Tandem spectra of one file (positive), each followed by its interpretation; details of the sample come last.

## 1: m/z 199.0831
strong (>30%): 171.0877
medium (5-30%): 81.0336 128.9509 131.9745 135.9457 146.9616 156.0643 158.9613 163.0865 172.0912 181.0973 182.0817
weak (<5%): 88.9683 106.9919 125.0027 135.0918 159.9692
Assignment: Likely formula C7H10N4O3 ([M+H]+, ion C7H11N4O3+). Confidence 0.91. RT = 0.5 min.
Assigned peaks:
  81.0336 C5H5O+ loss of C2H6N4O2
  156.0643 C5H8N4O2+•
  171.0877 C6H11N4O2+ loss of CO

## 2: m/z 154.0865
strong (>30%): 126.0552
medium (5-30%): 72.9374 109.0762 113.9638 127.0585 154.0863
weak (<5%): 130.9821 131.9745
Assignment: Composition C8H12NO2+; not identified further. Confidence 0.97. RT = 0.5 min.
Assigned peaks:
  126.0552 C6H8NO2+ loss of C2H4
  154.0863 precursor

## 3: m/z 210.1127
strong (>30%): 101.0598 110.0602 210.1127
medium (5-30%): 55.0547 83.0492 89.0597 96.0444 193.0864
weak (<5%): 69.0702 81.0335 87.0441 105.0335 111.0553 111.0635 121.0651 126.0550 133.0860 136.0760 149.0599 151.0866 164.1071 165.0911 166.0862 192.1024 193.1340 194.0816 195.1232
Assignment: Composition C11H16NO3+; not identified further. Confidence 0.99. RT = 0.5 min.
Assigned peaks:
  55.0547 C4H7+ loss of C7H9NO3
  69.0702 C5H9+ loss of C6H7NO3
  81.0335 C5H5O+ loss of C6H11NO2
  83.0492 C5H7O+ loss of C6H9NO2
  87.0441 C4H7O2+ loss of C7H9NO
  96.0444 C5H6NO+ loss of C6H10O2
  101.0598 C5H9O2+ loss of C6H7NO
  110.0602 C6H8NO+ loss of C5H8O2
  149.0599 C9H9O2+ loss of C2H7NO
  164.1071 C10H14NO+ loss of CH2O2
  165.0911 C10H13O2+ loss of CH3NO
  166.0862 C9H12NO2+ loss of C2H4O
  192.1024 C11H14NO2+ loss of H2O
  193.0864 C11H13O3+ loss of NH3
  194.0816 C10H12NO3+ loss of CH4
  210.1127 precursor
Candidates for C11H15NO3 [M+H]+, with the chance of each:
  5-(4-methyl-2-oxo-1-pyridinyl)pentanoic acid, Cc1ccn(CCCCC(=O)O)c(=O)c1: 6%
  5-(3-methyl-2-oxo-1-pyridinyl)pentanoic acid, Cc1cccn(CCCCC(=O)O)c1=O: 4%
  something else: 90%

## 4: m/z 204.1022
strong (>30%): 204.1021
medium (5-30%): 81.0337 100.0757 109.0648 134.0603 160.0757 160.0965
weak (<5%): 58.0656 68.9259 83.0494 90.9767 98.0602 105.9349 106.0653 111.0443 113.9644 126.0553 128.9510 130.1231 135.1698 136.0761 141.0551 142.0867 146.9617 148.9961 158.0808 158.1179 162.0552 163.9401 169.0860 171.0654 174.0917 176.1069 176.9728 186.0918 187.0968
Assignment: Composition C12H14NO2+; not identified further. Confidence 0.92. RT = 0.6 min.
Assigned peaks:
  58.0656 C3H8N+ loss of C9H6O2
  81.0337 C5H5O+ loss of C7H9NO
  98.0602 C5H8NO+ loss of C7H6O
  100.0757 C5H10NO+ loss of C7H4O
  109.0648 C7H9O+ loss of C5H5NO
  111.0443 C6H7O2+ loss of C6H7N
  134.0603 C8H8NO+ loss of C4H6O
  136.0761 C8H10NO+ loss of C4H4O
  160.0757 C10H10NO+ loss of C2H4O
  162.0552 C9H8NO2+ loss of C3H6
  174.0917 C11H12NO+ loss of CH2O
  176.1069 C11H14NO+ loss of CO
  186.0918 C12H12NO+ loss of H2O
  204.1021 precursor

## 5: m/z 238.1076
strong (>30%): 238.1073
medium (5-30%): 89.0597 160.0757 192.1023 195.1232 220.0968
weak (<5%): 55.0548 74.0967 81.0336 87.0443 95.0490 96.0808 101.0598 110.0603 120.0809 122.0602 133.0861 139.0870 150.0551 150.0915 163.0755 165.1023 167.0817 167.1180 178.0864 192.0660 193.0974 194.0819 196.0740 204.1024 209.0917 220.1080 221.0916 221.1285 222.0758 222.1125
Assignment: Composition C12H16NO4+; not identified further. Confidence 0.99. RT = 0.6 min.
Assigned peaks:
  55.0548 C4H7+ loss of C8H9NO4
  74.0967 C4H12N+ loss of C8H4O4
  81.0336 C5H5O+ loss of C7H11NO3
  87.0443 C4H7O2+ loss of C8H9NO2
  89.0597 C4H9O2+ loss of C8H7NO2
  95.0490 C6H7O+ loss of C6H9NO3
  96.0808 C6H10N+ loss of C6H6O4
  101.0598 C5H9O2+ loss of C7H7NO2
  110.0603 C6H8NO+ loss of C6H8O3
  120.0809 C8H10N+ loss of C4H6O4
  122.0602 C7H8NO+ loss of C5H8O3
  133.0861 C6H13O3+ loss of C6H3NO
  150.0551 C8H8NO2+ loss of C4H8O2
  150.0915 C9H12NO+ loss of C3H4O3
  160.0757 C10H10NO+ loss of C2H6O3
  163.0755 C10H11O2+ loss of C2H5NO2
  178.0864 C10H12NO2+ loss of C2H4O2
  192.0660 C10H10NO3+ loss of C2H6O
  192.1023 C11H14NO2+ loss of CH2O2
  194.0819 C10H12NO3+ loss of C2H4O
  196.0740 C10H12O4+•
  220.0968 C12H14NO3+ loss of H2O
  222.0758 C11H12NO4+ loss of CH4
  238.1073 precursor

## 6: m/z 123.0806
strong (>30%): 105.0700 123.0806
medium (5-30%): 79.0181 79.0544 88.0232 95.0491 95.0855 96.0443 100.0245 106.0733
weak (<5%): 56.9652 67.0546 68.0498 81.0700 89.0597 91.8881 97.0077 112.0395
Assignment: Likely formula C8H10O ([M+H]+, ion C8H11O+). Confidence 0.99. RT = 0.7 min.
Assigned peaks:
  67.0546 C5H7+ loss of C3H4O
  79.0181 C5H3O+ loss of C3H8
  79.0544 C6H7+ loss of C2H4O
  95.0491 C6H7O+ loss of C2H4
  95.0855 C7H11+ loss of CO
  105.0700 C8H9+ loss of H2O
  123.0806 precursor

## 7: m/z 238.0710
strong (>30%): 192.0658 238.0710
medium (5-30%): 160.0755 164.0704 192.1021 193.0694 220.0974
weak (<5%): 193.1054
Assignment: Likely formula C11H11NO5 ([M+H]+, ion C11H12NO5+). Confidence 0.95. RT = 0.7 min.
Assigned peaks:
  160.0755 C10H10NO+ loss of CH2O4
  164.0704 C9H10NO2+ loss of C2H2O3
  192.0658 C10H10NO3+ loss of CH2O2
  238.0710 precursor

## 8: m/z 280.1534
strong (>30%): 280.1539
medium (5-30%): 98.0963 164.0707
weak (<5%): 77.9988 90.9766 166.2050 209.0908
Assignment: No annotation. RT = 0.8 min

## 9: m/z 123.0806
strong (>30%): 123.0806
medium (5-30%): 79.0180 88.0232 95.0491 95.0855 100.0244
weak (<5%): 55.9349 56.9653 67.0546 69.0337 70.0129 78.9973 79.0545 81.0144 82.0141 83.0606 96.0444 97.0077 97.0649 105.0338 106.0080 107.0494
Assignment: Likely formula C8H10O ([M+H]+, ion C8H11O+). Confidence 0.93. RT = 1.0 min.
Assigned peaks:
  67.0546 C5H7+ loss of C3H4O
  69.0337 C4H5O+ loss of C4H6
  79.0180 C5H3O+ loss of C3H8
  79.0545 C6H7+ loss of C2H4O
  95.0491 C6H7O+ loss of C2H4
  95.0855 C7H11+ loss of CO
  97.0649 C6H9O+ loss of C2H2
  107.0494 C7H7O+ loss of CH4
  123.0806 precursor

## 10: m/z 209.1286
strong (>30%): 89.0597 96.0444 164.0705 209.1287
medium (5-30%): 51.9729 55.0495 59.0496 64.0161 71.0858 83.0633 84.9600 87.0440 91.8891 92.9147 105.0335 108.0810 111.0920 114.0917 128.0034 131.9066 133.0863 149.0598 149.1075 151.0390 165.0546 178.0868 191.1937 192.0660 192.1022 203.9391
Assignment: Composition C11H17N2O2+; not identified further. Confidence 0.92. RT = 1.1 min.
Assigned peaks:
  59.0496 C3H7O+ loss of C8H10N2O
  71.0858 C5H11+ loss of C6H6N2O2
  87.0440 C4H7O2+ loss of C7H10N2
  96.0444 C5H6NO+ loss of C6H11NO
  105.0335 C7H5O+ loss of C4H12N2O
  108.0810 C7H10N+ loss of C4H7NO2
  111.0920 C6H11N2+ loss of C5H6O2
  114.0917 C6H12NO+ loss of C5H5NO
  149.0598 C9H9O2+ loss of C2H8N2
  149.1075 C9H13N2+ loss of C2H4O2
  164.0705 C9H10NO2+ loss of C2H7N
  178.0868 C10H12NO2+ loss of CH5N
  192.1022 C11H14NO2+ loss of NH3
  209.1287 precursor

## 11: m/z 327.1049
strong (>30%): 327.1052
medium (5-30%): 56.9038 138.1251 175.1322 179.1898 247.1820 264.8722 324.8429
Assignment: No annotation. RT = 1.1 min

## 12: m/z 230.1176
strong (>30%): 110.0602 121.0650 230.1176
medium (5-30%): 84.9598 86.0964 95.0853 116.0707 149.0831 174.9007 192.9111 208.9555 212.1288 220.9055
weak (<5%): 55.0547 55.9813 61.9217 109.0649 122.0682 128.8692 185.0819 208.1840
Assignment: Composition C14H16NO2+; not identified further. Confidence 0.99. RT = 1.4 min.
Assigned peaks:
  55.0547 C4H7+ loss of C10H9NO2
  95.0853 C7H11+ loss of C7H5NO2
  109.0649 C7H9O+ loss of C7H7NO
  110.0602 C6H8NO+ loss of C8H8O
  116.0707 C5H10NO2+ loss of C9H6
  121.0650 C8H9O+ loss of C6H7NO
  230.1176 precursor
Candidates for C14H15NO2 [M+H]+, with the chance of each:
  Oc1ccc(CCNc2ccc(O)cc2)cc1 (in silico): 9%
  4-[1-(4-hydroxyanilino)ethyl]phenol, CC(Nc1ccc(O)cc1)c1ccc(O)cc1: 8%
  something else: 83%

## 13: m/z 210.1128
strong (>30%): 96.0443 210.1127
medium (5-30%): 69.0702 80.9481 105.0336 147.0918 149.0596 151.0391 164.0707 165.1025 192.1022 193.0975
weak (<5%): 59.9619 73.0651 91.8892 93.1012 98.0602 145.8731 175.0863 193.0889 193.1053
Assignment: Composition C11H16NO3+; not identified further. Confidence 0.93. RT = 1.5 min.
Assigned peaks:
  69.0702 C5H9+ loss of C6H7NO3
  73.0651 C4H9O+ loss of C7H7NO2
  96.0443 C5H6NO+ loss of C6H10O2
  98.0602 C5H8NO+ loss of C6H8O2
  105.0336 C7H5O+ loss of C4H11NO2
  149.0596 C9H9O2+ loss of C2H7NO
  151.0391 C8H7O3+ loss of C3H9N
  164.0707 C9H10NO2+ loss of C2H6O
  192.1022 C11H14NO2+ loss of H2O
  210.1127 precursor

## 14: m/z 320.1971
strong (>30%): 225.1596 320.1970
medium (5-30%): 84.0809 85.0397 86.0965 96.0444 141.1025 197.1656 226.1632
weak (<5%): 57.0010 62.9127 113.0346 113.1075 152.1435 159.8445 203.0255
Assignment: Composition C17H26N3O3+; not identified further. Confidence 0.95. RT = 1.9 min.
Assigned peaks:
  84.0809 C5H10N+
  85.0397 C3H5N2O+
  86.0965 C5H12N+
  96.0444 C5H6NO+
  113.0346 C4H5N2O2+
  113.1075 C6H13N2+
  141.1025 C7H13N2O+ loss of C10H13NO2
  152.1435 C10H18N+ loss of C7H8N2O3
  197.1656 C11H21N2O+ loss of C6H5NO2
  225.1596 C12H21N2O2+ loss of C5H5NO
  320.1970 precursor

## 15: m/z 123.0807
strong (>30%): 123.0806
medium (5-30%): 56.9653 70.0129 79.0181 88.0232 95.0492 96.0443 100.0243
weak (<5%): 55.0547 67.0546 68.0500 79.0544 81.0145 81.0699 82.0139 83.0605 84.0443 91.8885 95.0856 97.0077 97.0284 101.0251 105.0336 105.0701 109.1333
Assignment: Likely formula C8H10O ([M+H]+, ion C8H11O+). Confidence 0.94. RT = 2.1 min.
Assigned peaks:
  55.0547 C4H7+ loss of C4H4O
  67.0546 C5H7+ loss of C3H4O
  79.0181 C5H3O+ loss of C3H8
  79.0544 C6H7+ loss of C2H4O
  81.0699 C6H9+ loss of C2H2O
  95.0492 C6H7O+ loss of C2H4
  95.0856 C7H11+ loss of CO
  105.0701 C8H9+ loss of H2O
  123.0806 precursor

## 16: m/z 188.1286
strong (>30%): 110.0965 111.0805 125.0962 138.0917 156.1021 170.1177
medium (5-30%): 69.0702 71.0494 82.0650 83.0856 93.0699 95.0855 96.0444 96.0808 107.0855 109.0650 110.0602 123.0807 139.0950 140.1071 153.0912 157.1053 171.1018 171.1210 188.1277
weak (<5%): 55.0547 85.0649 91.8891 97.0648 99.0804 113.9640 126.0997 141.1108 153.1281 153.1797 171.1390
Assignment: Likely formula C9H17NO3 ([M+H]+, ion C9H18NO3+). Confidence 0.95. RT = 2.2 min.
Assigned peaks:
  55.0547 C4H7+ loss of C5H11NO3
  69.0702 C5H9+ loss of C4H9NO3
  71.0494 C4H7O+ loss of C5H11NO2
  82.0650 C5H8N+ loss of C4H10O3
  83.0856 C6H11+ loss of C3H7NO3
  85.0649 C5H9O+ loss of C4H9NO2
  93.0699 C7H9+ loss of C2H9NO3
  95.0855 C7H11+ loss of C2H7NO3
  96.0444 C5H6NO+ loss of C4H12O2
  96.0808 C6H10N+ loss of C3H8O3
  97.0648 C6H9O+ loss of C3H9NO2
  107.0855 C8H11+ loss of CH7NO3
  109.0650 C7H9O+ loss of C2H9NO2
  110.0602 C6H8NO+ loss of C3H10O2
  110.0965 C7H12N+ loss of C2H6O3
  111.0805 C7H11O+ loss of C2H7NO2
  123.0807 C8H11O+ loss of CH7NO2
  125.0962 C8H13O+ loss of CH5NO2
  138.0917 C8H12NO+ loss of CH6O2
  140.1071 C8H14NO+ loss of CH4O2
  153.0912 C9H13O2+ loss of H2O + NH3
  156.1021 C8H14NO2+ loss of CH4O
  170.1177 C9H16NO2+ loss of H2O
  171.1018 C9H15O3+ loss of NH3
  188.1277 precursor

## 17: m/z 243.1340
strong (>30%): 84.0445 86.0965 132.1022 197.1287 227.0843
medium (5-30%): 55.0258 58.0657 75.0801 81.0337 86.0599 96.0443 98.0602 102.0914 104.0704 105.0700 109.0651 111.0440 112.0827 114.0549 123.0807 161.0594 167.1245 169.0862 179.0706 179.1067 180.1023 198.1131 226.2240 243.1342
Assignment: Likely formula C11H18N2O4 ([M+H]+, ion C11H19N2O4+). Confidence 0.84. RT = 2.4 min.
Assigned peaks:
  58.0657 C3H8N+ loss of C8H11NO4
  75.0801 C4H11O+ loss of C7H8N2O3
  81.0337 C5H5O+ loss of C6H14N2O3
  84.0445 C4H6NO+ loss of C7H13NO3
  86.0599 C4H8NO+ loss of C7H11NO3
  86.0965 C5H12N+ loss of C6H7NO4
  96.0443 C5H6NO+ loss of C6H13NO3
  98.0602 C5H8NO+ loss of C6H11NO3
  102.0914 C5H12NO+ loss of C6H7NO3
  104.0704 C4H10NO2+ loss of C7H9NO2
  105.0700 C8H9+ loss of C3H10N2O4
  109.0651 C7H9O+ loss of C4H10N2O3
  111.0440 C6H7O2+ loss of C5H12N2O2
  114.0549 C5H8NO2+ loss of C6H11NO2
  123.0807 C8H11O+ loss of C3H8N2O3
  132.1022 C6H14NO2+ loss of C5H5NO2
  161.0594 C10H9O2+ loss of CH10N2O2
  169.0862 C9H13O3+ loss of C2H6N2O
  179.0706 C10H11O3+ loss of CH8N2O
  180.1023 C10H14NO2+ loss of CH5NO2
  197.1287 C10H17N2O2+ loss of CH2O2
  198.1131 C10H16NO3+ loss of CH3NO
  243.1342 precursor

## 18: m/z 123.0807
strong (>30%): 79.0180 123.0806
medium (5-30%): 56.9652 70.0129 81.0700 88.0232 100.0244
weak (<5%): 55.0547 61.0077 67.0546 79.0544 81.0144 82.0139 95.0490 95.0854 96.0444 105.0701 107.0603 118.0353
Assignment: Likely formula C8H10O ([M+H]+, ion C8H11O+). Confidence 0.98. RT = 2.5 min.
Assigned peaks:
  67.0546 C5H7+ loss of C3H4O
  79.0180 C5H3O+ loss of C3H8
  79.0544 C6H7+ loss of C2H4O
  81.0700 C6H9+ loss of C2H2O
  95.0490 C6H7O+ loss of C2H4
  95.0854 C7H11+ loss of CO
  123.0806 precursor

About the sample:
Organism or sample type: Homo sapiens
Acquired on: Q Exactive
Run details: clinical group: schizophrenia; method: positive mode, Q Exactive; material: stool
Title: Schizophrenia and aging study
Tags: Metabolomics, Stool, LC/MS
